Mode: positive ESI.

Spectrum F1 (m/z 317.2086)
107.0624 38, 109.0996 53, 145.1013 100 "C11H13+", 161.0964 87 "C11H13O+", 177.1439 73, 197.1318 32, 205.0442 49, 235.0985 33, 247.1072 61, 271.0766 44
Interpretation: C18H30NaO3+; most likely C18H30O3 as [M+Na]+. No structure assigned. This ion alone may not settle the call. Estimated probability 0.92. Retention 1032 s.

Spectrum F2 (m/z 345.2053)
105.0703 60 "C8H9+", 107.0844 31 "C8H11+", 109.0649 59 "C7H9O+", 111.0433 29 "C6H7O2+", 119.0846 31 "C9H11+", 121.0648 100 "C8H9O+", 123.0804 36 "C8H11O+", 131.0850 35 "C10H11+", 145.1006 33 "C11H13+", 163.1104 28 "C11H15O+"
Interpretation: C21H29O4+; most likely C21H28O4 as [M+H]+. No structure assigned. Class: Steroids and steroid derivatives. Estimated probability 0.99. Retention 784 s.
Chance of each structure for C21H28O4 [M+H]+: 21-hydroxypregn-4-ene-3,11,20-trione, CC12CCC(=O)C=C1CCC1C2C(=O)CC2(C)C(C(=O)CO)CCC12 30%; CC(=O)C12OC1CC1C3CCC4=CC(=O)CCC4(C)C3C(O)CC12C 15%; CC=C1C(=O)C(O)C2C3CCC4=CC(=O)CCC4(C)C3C(O)CC12C 8%; CC12CC(=O)C3(O)C(CCC4=CC(=O)CCC43C)C1CCC2=CCO 6%; CC12CCC(=O)C=C1CCC1C2C(O)CC2(C)C1CCC21OCC1=O 6%; none of these 35%

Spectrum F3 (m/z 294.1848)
105.0700 100 "C8H9+", 115.0540 31 "C9H7+", 117.0696 97 "C9H9+", 129.0695 22 "C10H9+", 178.0772 27, 191.0848 70 "C15H11+", 203.0846 60, 204.0928 26, 217.1001 25 "C17H13+ (C3H11NO lost)", 218.1083 32
Interpretation: Composition C20H24NO+; not identified further. Class: Dibenzocycloheptenes. Estimated probability 1.00. Retention 699 s.

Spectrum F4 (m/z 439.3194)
107.0833 6, 109.1014 18 "C8H13+", 111.0795 10 "C7H11O+", 213.1265 9 "C15H17O+", 241.1219 6 "C16H17O2+", 257.1902 9 "C18H25O+", 269.1871 7 "C19H25O+", 297.1840 100 "C20H25O2+", 326.1875 7, 353.2461 64 "C24H33O2+ (C5H10O lost)"
Interpretation: Composition C29H43O3+; not identified further. Estimated probability 0.97. Retention 1245 s.

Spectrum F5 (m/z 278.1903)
105.0700 100 "C8H9+", 115.0538 33 "C9H7+", 117.0693 92 "C9H9+", 129.0692 32 "C10H9+", 178.0767 44, 179.0844 26 "C14H11+ (C6H13N lost)", 191.0849 71 "C15H11+ (C5H13N lost)", 203.0851 64, 204.0930 24, 217.1008 22
Interpretation: Composition C20H24N+; not identified further. Class: Dibenzocycloheptenes. Estimated probability 1.00. Retention 692 s.

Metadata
Organism listed for the study: Environmental
MS platform: Agilent 6545 LC/Q-TOF
Medium: GAM medium
Treatment: Hydrocortisone
Dataset: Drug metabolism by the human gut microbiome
